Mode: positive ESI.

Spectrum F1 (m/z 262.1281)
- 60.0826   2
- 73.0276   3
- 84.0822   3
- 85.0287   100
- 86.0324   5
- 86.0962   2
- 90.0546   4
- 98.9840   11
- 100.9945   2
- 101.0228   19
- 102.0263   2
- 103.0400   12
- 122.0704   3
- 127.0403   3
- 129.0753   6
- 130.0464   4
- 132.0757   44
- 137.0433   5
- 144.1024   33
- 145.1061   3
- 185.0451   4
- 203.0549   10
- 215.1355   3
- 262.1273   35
[M+H]+ of CAR 4:1;O2, C11H19NO6 (rule-based lipid annotation). Only the carbons, unsaturation and extra oxygens of the chain are known. Observed at 0.3 min.
Peaks:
262.1273 precursor
203.0549 C8H11O6+ (loss of C3H9N)
185.0451 C8H9O5+ (loss of C3H11NO)
144.1024 C7H14NO2+
137.0433 C4H9O5+
101.0228 C4H5O3+
85.0287 C4H5O2+

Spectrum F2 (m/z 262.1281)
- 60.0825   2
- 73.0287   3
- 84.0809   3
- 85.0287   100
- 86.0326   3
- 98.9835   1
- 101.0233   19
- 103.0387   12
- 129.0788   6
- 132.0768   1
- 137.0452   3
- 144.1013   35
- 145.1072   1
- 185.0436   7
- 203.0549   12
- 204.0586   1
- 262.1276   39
Lipid: CAR 4:1;O2 (C11H19NO6, [M+H]+). Observed at 0.3 min.
Peaks:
262.1276 precursor
203.0549 C8H11O6+ (loss of C3H9N)
185.0436 C8H9O5+ (loss of C3H11NO)
144.1013 C7H14NO2+
103.0387 C4H7O3+
101.0233 C4H5O3+
85.0287 C4H5O2+

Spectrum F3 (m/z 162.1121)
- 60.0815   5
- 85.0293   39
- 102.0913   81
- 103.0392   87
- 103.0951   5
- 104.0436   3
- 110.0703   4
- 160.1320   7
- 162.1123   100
Composition C7H16NO3+; not identified further. Observed at 0.3 min.
Peaks:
162.1123 precursor
103.0392 C4H7O3+ (loss of C3H9N)
102.0913 C5H12NO+ (loss of C2H4O2)
85.0293 C4H5O2+ (loss of C3H11NO)
60.0815 C3H10N+

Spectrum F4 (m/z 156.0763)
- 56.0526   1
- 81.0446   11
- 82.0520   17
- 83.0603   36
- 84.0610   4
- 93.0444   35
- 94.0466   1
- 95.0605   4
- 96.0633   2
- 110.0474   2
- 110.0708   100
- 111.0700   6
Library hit: histidine; C6H9N3O2; [M+H]+; n1c[nH]c(CC(N)C(=O)O)c1. Compound class: Organic acids and derivatives > Carboxylic acids and derivatives. Observed at 0.3 min.
Peaks:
110.0708 C5H8N3+ histidine immonium
95.0605 C5H7N2+ (loss of CH3NO2)
93.0444 C5H5N2+ (loss of CH5NO2)
83.0603 C4H7N2+ (*Cc1cnc[nH]1)
81.0446 C4H5N2+ (*Cc1cnc[nH]1)

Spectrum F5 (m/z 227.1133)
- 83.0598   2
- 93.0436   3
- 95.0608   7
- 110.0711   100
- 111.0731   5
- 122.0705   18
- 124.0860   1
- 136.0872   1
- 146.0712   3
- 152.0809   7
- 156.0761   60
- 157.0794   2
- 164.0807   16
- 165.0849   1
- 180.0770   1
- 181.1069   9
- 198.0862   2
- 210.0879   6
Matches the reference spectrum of Carnosine. Formula C9H14N4O3, ion [M+H]+, structure NCCC(O)=NC(Cc1cnc[nH]1)C(=O)O. Compound class: Peptidomimetics. Observed at 0.2 min.
Peaks:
210.0879 C9H12N3O3+ (loss of NH3)
198.0862 C8H12N3O3+ (loss of CH3N)
181.1069 C8H13N4O+ (loss of CH2O2)
180.0770 C8H10N3O2+ (loss of CH5NO)
164.0807 C8H10N3O+ (loss of CH5NO2)
156.0761 C6H10N3O2+ (loss of C3H5NO)
152.0809 C7H10N3O+ (loss of C2H5NO2)
146.0712 C8H8N3+ (loss of CH7NO3)
136.0872 C7H10N3+ (loss of C2H5NO3)
122.0705 C6H8N3+
110.0711 C5H8N3+ histidine immonium
95.0608 C5H7N2+
93.0436 C5H5N2+
83.0598 C4H7N2+ (*Cc1cnc[nH]1)

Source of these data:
Source given for the study: food metagenome
Mass spectrometer: maXis
Sample: extract: ethanol-water (19:1); material: commercial pig intensive breeding; method: C18 reverse phase UHPLC, maXis Impact HD, ESI positive, LC-MS/MS
Title: GFOP - Food - Italy - Italy plate1
Keywords: food, Italy
